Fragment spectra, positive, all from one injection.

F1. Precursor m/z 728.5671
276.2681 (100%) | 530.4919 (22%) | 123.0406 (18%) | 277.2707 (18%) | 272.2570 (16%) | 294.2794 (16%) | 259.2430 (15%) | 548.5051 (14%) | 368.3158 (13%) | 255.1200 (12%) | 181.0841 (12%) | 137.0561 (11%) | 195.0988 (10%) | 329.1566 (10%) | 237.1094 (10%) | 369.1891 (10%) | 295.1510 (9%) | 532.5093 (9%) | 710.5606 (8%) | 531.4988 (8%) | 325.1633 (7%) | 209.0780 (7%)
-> Likely formula C41H77NO9 ([M+H]+, ion C41H78NO9+). Class: Sphingolipids. Confidence 0.91. Observed at 432 s.
Peak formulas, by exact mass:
  272.2570 = C16H34NO2+
  276.2681 = C19H34N+
  294.2794 = C19H36NO+
  325.1633 = C17H25O6+
  329.1566 = C16H25O7+
  368.3158 = C22H42NO3+
  369.1891 = C19H29O7+
  530.4919 = C35H64NO2+
  532.5093 = C35H66NO2+

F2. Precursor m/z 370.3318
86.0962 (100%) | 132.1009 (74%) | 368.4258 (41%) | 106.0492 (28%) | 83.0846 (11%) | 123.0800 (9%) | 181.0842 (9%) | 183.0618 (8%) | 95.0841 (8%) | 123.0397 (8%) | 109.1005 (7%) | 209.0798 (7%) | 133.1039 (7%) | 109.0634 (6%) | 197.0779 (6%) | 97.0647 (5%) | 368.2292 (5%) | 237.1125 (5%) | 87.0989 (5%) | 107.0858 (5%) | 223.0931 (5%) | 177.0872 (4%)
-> Composition C22H44NO3+; not identified further. Confidence 1.00. Observed at 372 s.
Peak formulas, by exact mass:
  83.0846 = C6H11+
  86.0962 = C5H12N+
  97.0647 = C6H9O+
  106.0492 = C3H8NO3+
  107.0858 = C8H11+
  109.0634 = C7H9O+
  109.1005 = C8H13+
  132.1009 = C6H14NO2+

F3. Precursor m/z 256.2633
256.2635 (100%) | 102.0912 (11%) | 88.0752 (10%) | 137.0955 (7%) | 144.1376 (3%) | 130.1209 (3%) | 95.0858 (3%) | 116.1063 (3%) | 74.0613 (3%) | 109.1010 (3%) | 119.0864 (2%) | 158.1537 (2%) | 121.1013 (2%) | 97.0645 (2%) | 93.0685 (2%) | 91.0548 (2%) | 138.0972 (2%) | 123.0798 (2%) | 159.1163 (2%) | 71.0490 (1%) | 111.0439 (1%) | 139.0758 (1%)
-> Composition C16H34NO+; not identified further. Confidence 1.00. Observed at 354 s.
Peak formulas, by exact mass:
  71.0490 = C4H7O+
  88.0752 = C4H10NO+
  95.0858 = C7H11+
  97.0645 = C6H9O+
  102.0912 = C5H12NO+
  109.1010 = C8H13+
  116.1063 = C6H14NO+
  121.1013 = C9H13+
  144.1376 = C8H18NO+
  158.1537 = C9H20NO+ (loss of C7H14)
  256.2635 = C16H34NO+ precursor

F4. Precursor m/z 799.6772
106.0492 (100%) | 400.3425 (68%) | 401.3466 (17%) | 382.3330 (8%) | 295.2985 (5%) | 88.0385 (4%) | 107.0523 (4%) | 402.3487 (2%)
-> No confident match or formula. Observed at 379 s.

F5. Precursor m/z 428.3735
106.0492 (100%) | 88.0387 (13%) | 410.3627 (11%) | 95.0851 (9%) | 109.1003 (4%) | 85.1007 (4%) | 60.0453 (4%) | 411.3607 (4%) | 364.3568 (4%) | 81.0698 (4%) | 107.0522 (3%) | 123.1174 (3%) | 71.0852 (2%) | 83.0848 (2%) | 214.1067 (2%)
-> [M+H]+ of C25H49NO4; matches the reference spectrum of CCCCCCCCCCCCCCCCCCCCCC(=O)NC(CO)C(=O)O. Chain, branch and double-bond positions are not determined. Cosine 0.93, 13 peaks. Observed at 402 s.
Peak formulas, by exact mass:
  81.0698 = C6H9+
  83.0848 = C6H11+
  85.1007 = C6H13+
  88.0387 = C3H6NO2+
  95.0851 = C7H11+
  106.0492 = C3H8NO3+
  109.1003 = C8H13+
  364.3568 = C24H46NO+ (loss of CH2O2 + H2O)
  410.3627 = C25H48NO3+ (loss of H2O)

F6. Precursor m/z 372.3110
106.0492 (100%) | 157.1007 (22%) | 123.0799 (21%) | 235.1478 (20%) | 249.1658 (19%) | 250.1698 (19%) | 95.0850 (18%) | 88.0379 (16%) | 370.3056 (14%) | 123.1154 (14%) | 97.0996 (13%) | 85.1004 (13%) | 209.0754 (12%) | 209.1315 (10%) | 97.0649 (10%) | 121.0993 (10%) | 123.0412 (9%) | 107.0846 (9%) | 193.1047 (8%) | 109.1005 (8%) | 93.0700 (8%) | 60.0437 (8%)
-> Composition C21H42NO4+; not identified further. Class: Carboxylic acids and derivatives. Confidence 1.00. Observed at 362 s.
Peak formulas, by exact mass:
  60.0437 = C2H6NO+
  85.1004 = C6H13+
  93.0700 = C7H9+
  95.0850 = C7H11+
  97.0649 = C6H9O+
  106.0492 = C3H8NO3+
  107.0846 = C8H11+
  109.1005 = C8H13+
  123.1154 = C9H15+
  157.1007 = C12H13+

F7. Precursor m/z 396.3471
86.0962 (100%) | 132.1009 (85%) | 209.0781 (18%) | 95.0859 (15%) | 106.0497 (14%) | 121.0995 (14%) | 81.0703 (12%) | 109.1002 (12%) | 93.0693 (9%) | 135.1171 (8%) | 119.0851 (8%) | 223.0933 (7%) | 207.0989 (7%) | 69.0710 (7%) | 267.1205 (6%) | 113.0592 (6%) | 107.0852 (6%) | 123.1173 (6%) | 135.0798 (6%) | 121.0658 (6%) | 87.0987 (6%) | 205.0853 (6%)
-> Level 3: C24H45NO3 | [M+H]+ | FA 18:1 amide of leucine or isomer. Double-bond position and branching are not determined. Class: N-acyl amide. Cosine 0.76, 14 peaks. Observed at 377 s.
Peak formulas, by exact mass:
  81.0703 = C6H9+
  86.0962 = C5H12N+
  93.0693 = C7H9+
  95.0859 = C7H11+
  107.0852 = C8H11+
  109.1002 = C8H13+
  123.1173 = C9H15+
  132.1009 = C6H14NO2+
  135.1171 = C10H15+

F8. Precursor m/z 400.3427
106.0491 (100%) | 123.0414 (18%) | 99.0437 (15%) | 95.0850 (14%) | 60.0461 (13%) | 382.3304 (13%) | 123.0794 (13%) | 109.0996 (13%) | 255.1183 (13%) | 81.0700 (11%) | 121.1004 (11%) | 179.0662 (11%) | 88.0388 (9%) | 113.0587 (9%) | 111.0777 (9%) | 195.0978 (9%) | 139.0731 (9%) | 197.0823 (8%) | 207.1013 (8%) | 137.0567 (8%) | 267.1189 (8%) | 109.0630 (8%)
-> Composition C23H46NO4+; not identified further. Confidence 0.99. Observed at 383 s.
Peak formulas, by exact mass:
  81.0700 = C6H9+
  88.0388 = C3H6NO2+
  95.0850 = C7H11+
  99.0437 = C5H7O2+
  106.0491 = C3H8NO3+
  113.0587 = C6H9O2+
  121.1004 = C9H13+
  382.3304 = C23H44NO3+ (loss of H2O)

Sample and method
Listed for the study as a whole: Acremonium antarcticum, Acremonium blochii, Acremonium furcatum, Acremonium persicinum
Instrument: impact HD
Preparation in this study: Fungi grown on Cheerios-based medium, extracted, analysed by LC-MS/MS on a Bruker impact HD QTOF.
Study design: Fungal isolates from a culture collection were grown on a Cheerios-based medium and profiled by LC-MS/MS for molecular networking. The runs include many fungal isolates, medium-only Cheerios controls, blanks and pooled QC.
Method: LC-MS/MS, Bruker impact HD
Medium: Cheerios-based medium
Dataset: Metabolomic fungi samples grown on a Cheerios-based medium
